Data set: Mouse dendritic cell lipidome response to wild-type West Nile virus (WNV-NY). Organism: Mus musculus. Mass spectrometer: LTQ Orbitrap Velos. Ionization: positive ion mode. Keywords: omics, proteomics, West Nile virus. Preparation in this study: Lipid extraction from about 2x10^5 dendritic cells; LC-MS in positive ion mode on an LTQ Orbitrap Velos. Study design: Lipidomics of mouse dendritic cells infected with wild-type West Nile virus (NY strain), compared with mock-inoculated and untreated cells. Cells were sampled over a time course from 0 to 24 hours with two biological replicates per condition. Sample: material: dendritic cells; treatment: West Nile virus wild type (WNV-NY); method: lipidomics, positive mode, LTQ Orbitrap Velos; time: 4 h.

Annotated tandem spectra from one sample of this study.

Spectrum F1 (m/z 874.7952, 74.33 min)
339.3655 <2> 549.5847 <4> 551.5762 <5>[C37H75O2+] 573.5973 <4> 575.5341 <100>[C34H71O6+] 576.5426 <2> 577.5638 <51>[C38H73O3+] 589.5164 <3> 601.5521 <66>[C36H73O6+] 603.5439 <57>[C39H71O4+] 629.6726 <3> 839.8013 <7> 857.0131 <6> 857.8301 <45>
Result: C55H104NO6+; most likely C55H100O6 as [M+NH4]+. No structure assigned. Class: Glycerolipids. Confidence 0.96.

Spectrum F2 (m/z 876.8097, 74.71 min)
95.0867 <12>[C7H11+] 97.1023 <6>[C7H13+] 109.1024 <9>[C8H13+] 111.1181 <3> 121.1026 <5>[C9H13+] 123.1183 <5>[C9H15+] 135.1183 <6>[C10H15+] 137.1340 <2> 149.1342 <3> 239.2396 <6>[C16H31O+] 247.2447 <4>[C18H31+] 265.2558 <16>[C18H33O+] 313.2774 <2> 339.2931 <4> 549.4936 <3> 575.5117 <4> 577.5253 <100>[C37H69O4+] 603.5411 <47>[C39H71O4+] 605.5554 <4>
Result: Lipid: TG 52:2 (C55H102O6, [M+NH4]+).

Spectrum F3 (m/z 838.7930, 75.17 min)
95.0865 <14>[C7H11+] 97.1021 <6>[C7H13+] 109.1023 <13>[C8H13+] 111.1179 <6>[C8H15+] 123.1180 <7>[C9H15+] 137.1340 <6>[C10H17+] 151.1491 <3> 165.1668 <2> 184.0742 <4> 239.2395 <9>[C16H31O+] 253.2552 <2> 521.2625 <4> 523.4748 <2> 537.4921 <29>[C34H65O4+] 551.5085 <45>[C35H67O4+] 565.5245 <100>[C36H69O4+] 579.5398 <25>[C37H71O4+] 593.5578 <9>[C38H73O4+] 761.5110 <7> 773.5468 <14>
Result: [M+NH4]+ of TG 49:0, C52H100O6 (rule-based lipid annotation).

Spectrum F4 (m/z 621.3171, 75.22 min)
121.1022 <1> 147.1184 <2>[C11H15+] 159.0818 <5>[C11H11O+] 189.1655 <1> 193.0431 <4> 197.1343 <1> 213.1656 <5>[C16H21+] 215.1451 <14>[C15H19O+] 223.0540 <16> 231.0806 <2> 239.0493 <1> 241.0654 <2> 241.1972 <1> 243.1769 <4>[C17H23O+] 244.9996 <1> 271.2082 <25>[C19H27O+] 279.1172 <24> 281.1331 <1> 295.1137 <1> 297.1291 <2> 321.0312 <1> 335.1803 <18> 377.0948 <4>[C15H23O7P2+] 397.0629 <2>[C17H19O7P2+] 433.1585 <23>[C19H31O7P2+] 453.1277 <18>[C21H27O7P2+] 509.1901 <45>[C25H35O7P2+] 565.2531 <7>[C29H43O7P2+ (C4H8 lost)] 621.3163 <100>[C33H51O7P2+ (precursor)]
Result: C33H51O7P2+; most likely C33H50O7P2 as [M+H]+. No structure assigned. Class: Benzene and substituted derivatives. Confidence 0.96.
Structure candidates for C33H50O7P2 [M+H]+, most likely first: CC(C)(C)c1ccc(OP2OCC3(CO2)COP(=O)(Oc2ccc(C(C)(C)C)cc2C(C)(C)C)OC3)c(C(C)(C)C)c1: 0.30; CC(C)(C)c1ccc(OP2(=O)OCC3(CO2)COP(=O)(c2ccc(C(C)(C)C)cc2C(C)(C)C)OC3)c(C(C)(C)C)c1 (in silico): 0.04; other: 0.66

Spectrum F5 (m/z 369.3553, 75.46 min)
95.0866 <5>[C7H11+] 97.1024 <2>[C7H13+] 107.0867 <2>[C8H11+] 109.1024 <6>[C8H13+] 111.1182 <2>[C8H15+] 121.1026 <3>[C9H13+] 123.1182 <4>[C9H15+] 133.1028 <2>[C10H13+] 135.1183 <10>[C10H15+] 137.1339 <2>[C10H17+] 147.1185 <13>[C11H15+] 149.1342 <5>[C11H17+] 151.1497 <1>[C11H19+] 161.1343 <11>[C12H17+] 163.1499 <3>[C12H19+] 165.1654 <2>[C12H21+] 175.1500 <6>[C13H19+] 179.1815 <1>[C13H23+] 189.1658 <4>[C14H21+] 193.1971 <1>[C14H25+] 201.1658 <2>[C15H21+] 203.1815 <3>[C15H23+] 205.1969 <2>[C15H25+] 215.1818 <5>[C16H23+] 217.1974 <2>[C16H25+] 219.2130 <2>[C16H27+] 229.1975 <3>[C17H25+] 233.2288 <4>[C17H29+] 243.2134 <6>[C18H27+] 245.2289 <1>[C18H29+] 247.2446 <3>[C18H31+] 257.2293 <4>[C19H29+] 259.2448 <5>[C19H31+] 273.2607 <3>[C20H33+ (C7H12 lost)] 287.2763 <4>[C21H35+ (C6H10 lost)] 369.3555 <100>[C27H45+ (precursor)]
Result: Composition C27H45+; not identified further. Class: Steroids and steroid derivatives. Confidence 1.00.

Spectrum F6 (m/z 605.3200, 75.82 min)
97.1024 <4> 111.1183 <2> 121.1024 <2> 159.0823 <7>[C11H11O+] 193.0433 <5> 197.1346 <2> 213.1662 <8>[C16H21+] 215.0859 <2> 215.1455 <18>[C15H19O+] 223.0544 <11> 241.0652 <5> 243.1771 <7>[C17H23O+] 271.2088 <50>[C19H27O+] 279.1176 <61> 281.1338 <2> 297.1284 <9> 335.1808 <73> 343.0897 <4> 353.1911 <3> 361.1003 <3> 399.1520 <2> 417.1637 <2> 437.1333 <2> 493.1953 <5> 549.2593 <6> 605.3224 <100>[C33H51O6P2+ (precursor)]
Result: Putatively Bis (2,4-di-tert-butylphenyl) pentaerythritol diphosphite (C33H50O6P2, [M+H]+): CC(C)(C)c1ccc(OP2OCC3(CO2)COP(Oc2ccc(C(C)(C)C)cc2C(C)(C)C)OC3)c(C(C)(C)C)c1

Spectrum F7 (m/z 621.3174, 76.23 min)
121.1025 <2> 147.1184 <3>[C11H15+] 159.0823 <4>[C11H11O+] 175.0169 <1> 189.1664 <1> 193.0433 <4> 197.1344 <1> 213.1659 <5>[C16H21+] 215.1453 <13>[C15H19O+] 223.0542 <15> 231.0797 <1> 241.0651 <1> 241.1975 <2>[C18H25+] 243.1770 <5>[C17H23O+] 244.9998 <2> 271.2085 <25>[C19H27O+] 279.1173 <23> 281.1331 <1> 295.1127 <1> 297.1287 <2> 321.0315 <1> 335.1805 <17> 377.0953 <4>[C15H23O7P2+] 397.0651 <2>[C17H19O7P2+] 433.1587 <23>[C19H31O7P2+] 453.1276 <17>[C21H27O7P2+] 509.1904 <45>[C25H35O7P2+] 565.2540 <7>[C29H43O7P2+ (C4H8 lost)] 621.3166 <100>[C33H51O7P2+ (precursor)]
Result: C33H51O7P2+; most likely C33H50O7P2 as [M+H]+. No structure assigned. Class: Benzene and substituted derivatives. Confidence 0.96.
Structure candidates for C33H50O7P2 [M+H]+, most likely first: CC(C)(C)c1ccc(OP2OCC3(CO2)COP(=O)(Oc2ccc(C(C)(C)C)cc2C(C)(C)C)OC3)c(C(C)(C)C)c1: 0.30; CC(C)(C)c1ccc(OP2(=O)OCC3(CO2)COP(=O)(c2ccc(C(C)(C)C)cc2C(C)(C)C)OC3)c(C(C)(C)C)c1 (in silico): 0.04; other: 0.66

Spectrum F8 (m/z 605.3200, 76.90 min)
97.1023 <3> 111.1181 <2> 121.1026 <2> 159.0821 <8>[C11H11O+] 193.0437 <4> 197.1350 <2> 213.1660 <7>[C16H21+] 215.0862 <2> 215.1453 <17>[C15H19O+] 223.0544 <10> 231.1763 <2> 241.0649 <5> 243.1771 <7>[C17H23O+] 271.2086 <54>[C19H27O+] 279.1173 <57> 281.1334 <3> 297.1280 <8> 335.1805 <74> 343.0894 <3> 353.1911 <3> 361.1007 <3> 399.1539 <2> 417.1611 <2> 437.1333 <2> 493.1948 <5> 549.2587 <5> 605.3218 <100>[C33H51O6P2+ (precursor)]
Result: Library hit: Bis (2,4-di-tert-butylphenyl) pentaerythritol diphosphite; C33H50O6P2; [M+H]+; CC(C)(C)c1ccc(OP2OCC3(CO2)COP(Oc2ccc(C(C)(C)C)cc2C(C)(C)C)OC3)c(C(C)(C)C)c1.

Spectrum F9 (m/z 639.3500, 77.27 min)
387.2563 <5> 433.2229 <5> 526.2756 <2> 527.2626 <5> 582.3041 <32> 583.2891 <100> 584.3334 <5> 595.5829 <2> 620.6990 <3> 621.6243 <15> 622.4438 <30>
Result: Not annotated.

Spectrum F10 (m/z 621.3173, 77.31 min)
121.1023 <1> 147.1185 <2>[C11H15+] 159.0824 <4>[C11H11O+] 189.1658 <1> 193.0432 <4> 197.1348 <1> 213.1662 <5>[C16H21+] 215.1454 <13>[C15H19O+] 223.0544 <15> 231.0810 <2> 239.0505 <1> 241.0650 <2> 241.1981 <2>[C18H25+] 243.1772 <3>[C17H23O+] 244.9997 <2> 271.2087 <24>[C19H27O+] 279.1176 <23> 295.1123 <2> 297.1286 <2> 321.0327 <2> 335.1808 <16> 377.0956 <3>[C15H23O7P2+] 397.0666 <2>[C17H19O7P2+] 433.1588 <21>[C19H31O7P2+] 453.1276 <17>[C21H27O7P2+] 509.1908 <44>[C25H35O7P2+] 565.2541 <6>[C29H43O7P2+ (C4H8 lost)] 621.3170 <100>[C33H51O7P2+ (precursor)]
Result: C33H51O7P2+; most likely C33H50O7P2 as [M+H]+. No structure assigned. Class: Benzene and substituted derivatives. Confidence 0.96.
Structure candidates for C33H50O7P2 [M+H]+, most likely first: CC(C)(C)c1ccc(OP2OCC3(CO2)COP(=O)(Oc2ccc(C(C)(C)C)cc2C(C)(C)C)OC3)c(C(C)(C)C)c1: 0.30; CC(C)(C)c1ccc(OP2(=O)OCC3(CO2)COP(=O)(c2ccc(C(C)(C)C)cc2C(C)(C)C)OC3)c(C(C)(C)C)c1 (in silico): 0.04; other: 0.66

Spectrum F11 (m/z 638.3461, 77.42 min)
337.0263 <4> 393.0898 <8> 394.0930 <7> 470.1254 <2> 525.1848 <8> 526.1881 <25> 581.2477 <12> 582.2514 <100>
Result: No annotation.

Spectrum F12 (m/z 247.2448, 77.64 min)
93.0709 <2>[C7H9+] 95.0866 <4>[C7H11+] 97.1023 <1>[C7H13+] 107.0867 <4>[C8H11+] 109.1023 <3>[C8H13+] 111.1183 <1> 121.1025 <10>[C9H13+] 123.1181 <2>[C9H15+] 135.1182 <17>[C10H15+] 137.1340 <1>[C10H17+] 149.1340 <14>[C11H17+ (C7H14 lost)] 151.1496 <2>[C11H19+ (C7H12 lost)] 163.1498 <8>[C12H19+ (C6H12 lost)] 165.1656 <2>[C12H21+ (C6H10 lost)] 177.1656 <6>[C13H21+ (C5H10 lost)] 179.1819 <1>[C13H23+ (C5H8 lost)] 191.1815 <5>[C14H23+ (C4H8 lost)] 205.1971 <2>[C15H25+ (C3H6 lost)] 219.2137 <1> 247.2446 <100>[C18H31+ (precursor)]
Result: Composition C18H31+; not identified further. Confidence 1.00.

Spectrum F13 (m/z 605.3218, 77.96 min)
97.1022 <2> 121.1025 <5>[C9H13+] 147.1186 <3> 159.0821 <15>[C11H11O+] 193.0432 <10> 197.1344 <4> 213.1659 <14>[C16H21+] 215.0858 <5> 215.1454 <30>[C15H19O+] 223.0542 <22> 225.0695 <3> 231.1761 <3> 241.0649 <10> 243.1769 <12>[C17H23O+] 271.2086 <81>[C19H27O+] 279.1174 <100> 281.1324 <3> 297.1282 <14> 335.1806 <69> 343.0891 <8>[C15H21O5P2+] 353.1917 <4> 361.1006 <5>[C15H23O6P2+] 399.1511 <3> 417.1628 <4> 437.1328 <3> 493.1953 <7>[C25H35O6P2+] 549.2602 <5>[C29H43O6P2+ (C4H8 lost)] 605.3218 <75>[C33H51O6P2+ (precursor)]
Result: Bis (2,4-di-tert-butylphenyl) pentaerythritol diphosphite, CC(C)(C)c1ccc(OP2OCC3(CO2)COP(Oc2ccc(C(C)(C)C)cc2C(C)(C)C)OC3)c(C(C)(C)C)c1 or a close isomer (C33H50O6P2, [M+H]+). Class: Benzene and substituted derivatives. Confidence 0.91.
Structure candidates for C33H50O6P2 [M+H]+, most likely first: Bis (2,4-di-tert-butylphenyl) pentaerythritol diphosphite, CC(C)(C)c1ccc(OP2OCC3(CO2)COP(Oc2ccc(C(C)(C)C)cc2C(C)(C)C)OC3)c(C(C)(C)C)c1: 0.39; other: 0.61

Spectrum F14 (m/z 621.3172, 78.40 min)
121.1026 <1> 147.1184 <3>[C11H15+] 159.0822 <5>[C11H11O+] 189.1647 <1> 193.0432 <4> 197.1345 <1> 213.1661 <5>[C16H21+] 215.1454 <13>[C15H19O+] 223.0542 <16> 231.0794 <1> 239.0482 <1> 241.0646 <2> 241.1980 <2>[C18H25+] 243.1770 <4>[C17H23O+] 244.9996 <2> 271.2086 <25>[C19H27O+] 279.1173 <26> 281.1326 <1> 295.1128 <1> 297.1277 <2> 321.0325 <2> 335.1806 <18> 377.0958 <3>[C15H23O7P2+] 397.0642 <3>[C17H19O7P2+] 427.0692 <1> 433.1586 <23>[C19H31O7P2+] 453.1276 <18>[C21H27O7P2+] 509.1905 <46>[C25H35O7P2+] 565.2548 <7>[C29H43O7P2+ (C4H8 lost)] 621.3167 <100>[C33H51O7P2+ (precursor)]
Result: C33H51O7P2+; most likely C33H50O7P2 as [M+H]+. No structure assigned. Class: Benzene and substituted derivatives. Confidence 0.96.
Structure candidates for C33H50O7P2 [M+H]+, most likely first: CC(C)(C)c1ccc(OP2OCC3(CO2)COP(=O)(Oc2ccc(C(C)(C)C)cc2C(C)(C)C)OC3)c(C(C)(C)C)c1: 0.30; CC(C)(C)c1ccc(OP2(=O)OCC3(CO2)COP(=O)(c2ccc(C(C)(C)C)cc2C(C)(C)C)OC3)c(C(C)(C)C)c1 (in silico): 0.04; other: 0.66

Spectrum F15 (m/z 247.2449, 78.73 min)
93.0710 <2>[C7H9+] 95.0865 <5>[C7H11+] 97.1023 <1>[C7H13+] 107.0867 <4>[C8H11+] 109.1023 <4>[C8H13+] 111.1177 <1> 121.1025 <10>[C9H13+] 123.1181 <2>[C9H15+] 124.0881 <1> 135.1182 <17>[C10H15+] 137.1338 <2>[C10H17+] 149.1340 <13>[C11H17+ (C7H14 lost)] 151.1496 <2>[C11H19+ (C7H12 lost)] 163.1499 <8>[C12H19+ (C6H12 lost)] 165.1654 <2>[C12H21+ (C6H10 lost)] 177.1656 <6>[C13H21+ (C5H10 lost)] 179.1814 <1>[C13H23+ (C5H8 lost)] 191.1815 <5>[C14H23+ (C4H8 lost)] 205.1969 <2>[C15H25+ (C3H6 lost)] 247.2446 <100>[C18H31+ (precursor)]
Result: Composition C18H31+; not identified further. Confidence 1.00.

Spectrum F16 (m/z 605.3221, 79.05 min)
121.1023 <4>[C9H13+] 147.1183 <3> 159.0225 <3> 159.0821 <15>[C11H11O+] 193.0431 <9> 197.1347 <3> 213.1658 <15>[C16H21+] 215.0858 <5> 215.1451 <31>[C15H19O+] 223.0541 <21> 225.0691 <3> 231.1770 <3> 241.0646 <8> 243.1769 <14>[C17H23O+] 271.2084 <82>[C19H27O+] 279.1172 <100> 281.1328 <5> 297.1284 <14> 335.1804 <74> 343.0892 <8>[C15H21O5P2+] 353.1921 <4> 361.0999 <6>[C15H23O6P2+] 399.1529 <3> 417.1624 <4>[C19H31O6P2+] 437.1313 <2> 493.1959 <8>[C25H35O6P2+] 549.2592 <6>[C29H43O6P2+ (C4H8 lost)] 605.3214 <76>[C33H51O6P2+ (precursor)]
Result: Bis (2,4-di-tert-butylphenyl) pentaerythritol diphosphite, CC(C)(C)c1ccc(OP2OCC3(CO2)COP(Oc2ccc(C(C)(C)C)cc2C(C)(C)C)OC3)c(C(C)(C)C)c1 or a close isomer (C33H50O6P2, [M+H]+). Class: Benzene and substituted derivatives. Confidence 0.91.
Structure candidates for C33H50O6P2 [M+H]+, most likely first: Bis (2,4-di-tert-butylphenyl) pentaerythritol diphosphite, CC(C)(C)c1ccc(OP2OCC3(CO2)COP(Oc2ccc(C(C)(C)C)cc2C(C)(C)C)OC3)c(C(C)(C)C)c1: 0.39; other: 0.61

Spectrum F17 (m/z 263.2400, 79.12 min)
93.0710 <1>[C7H9+] 95.0866 <9>[C7H11+] 97.0660 <1> 97.1023 <1>[C7H13+] 99.0814 <2>[C6H11O+] 105.0716 <1> 107.0867 <2>[C8H11+] 109.1024 <10>[C8H13+] 111.0820 <1>[C7H11O+] 113.0972 <2>[C7H13O+] 119.0870 <1>[C9H11+] 121.1025 <3>[C9H13+] 123.1182 <7>[C9H15+] 127.1128 <1> 133.1028 <2>[C10H13+] 135.1183 <3>[C10H15+] 137.0972 <1>[C9H13O+] 137.1338 <4>[C10H17+] 147.1186 <2>[C11H15+] 149.1339 <2>[C11H17+] 151.1129 <1> 151.1497 <3>[C11H19+] 161.1343 <2>[C12H17+] 163.1499 <3>[C12H19+] 165.1655 <3>[C12H21+ (C6H10O lost)] 175.1499 <2>[C13H19+ (C5H12O lost)] 177.1657 <1>[C13H21+ (C5H10O lost)] 179.1807 <1>[C13H23+ (C5H8O lost)] 181.1609 <1>[C12H21O+ (C6H10 lost)] 189.1659 <1>[C14H21+ (C4H10O lost)] 205.1980 <1>[C15H25+ (C3H6O lost)] 207.1765 <1>[C14H23O+ (C4H8 lost)] 221.1933 <1> 245.2291 <16>[C18H29+ (H2O lost)] 263.2398 <100>[C18H31O+ (precursor)]
Result: Composition C18H31O+; not identified further. Class: Fatty Acyls. Confidence 1.00.

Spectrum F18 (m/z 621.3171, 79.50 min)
121.1022 <1> 147.1186 <2>[C11H15+] 159.0821 <4>[C11H11O+] 175.0174 <1> 189.1655 <1> 193.0431 <4> 197.1342 <1> 213.1658 <5>[C16H21+] 215.1452 <14>[C15H19O+] 223.0541 <15> 231.0806 <1> 241.0647 <2> 241.1972 <2>[C18H25+] 243.1768 <5>[C17H23O+] 244.9998 <1> 271.2084 <25>[C19H27O+] 279.1171 <25> 281.1329 <1> 295.1121 <1> 297.1281 <2> 321.0320 <2> 335.1804 <19> 377.0950 <3>[C15H23O7P2+] 397.0634 <2>[C17H19O7P2+] 427.0668 <2> 433.1585 <24>[C19H31O7P2+] 453.1271 <19>[C21H27O7P2+] 509.1903 <44>[C25H35O7P2+] 565.2537 <6>[C29H43O7P2+ (C4H8 lost)] 621.3162 <100>[C33H51O7P2+ (precursor)]
Result: C33H51O7P2+; most likely C33H50O7P2 as [M+H]+. No structure assigned. Class: Benzene and substituted derivatives. Confidence 0.96.
Structure candidates for C33H50O7P2 [M+H]+, most likely first: CC(C)(C)c1ccc(OP2OCC3(CO2)COP(=O)(Oc2ccc(C(C)(C)C)cc2C(C)(C)C)OC3)c(C(C)(C)C)c1: 0.30; CC(C)(C)c1ccc(OP2(=O)OCC3(CO2)COP(=O)(c2ccc(C(C)(C)C)cc2C(C)(C)C)OC3)c(C(C)(C)C)c1 (in silico): 0.04; other: 0.66
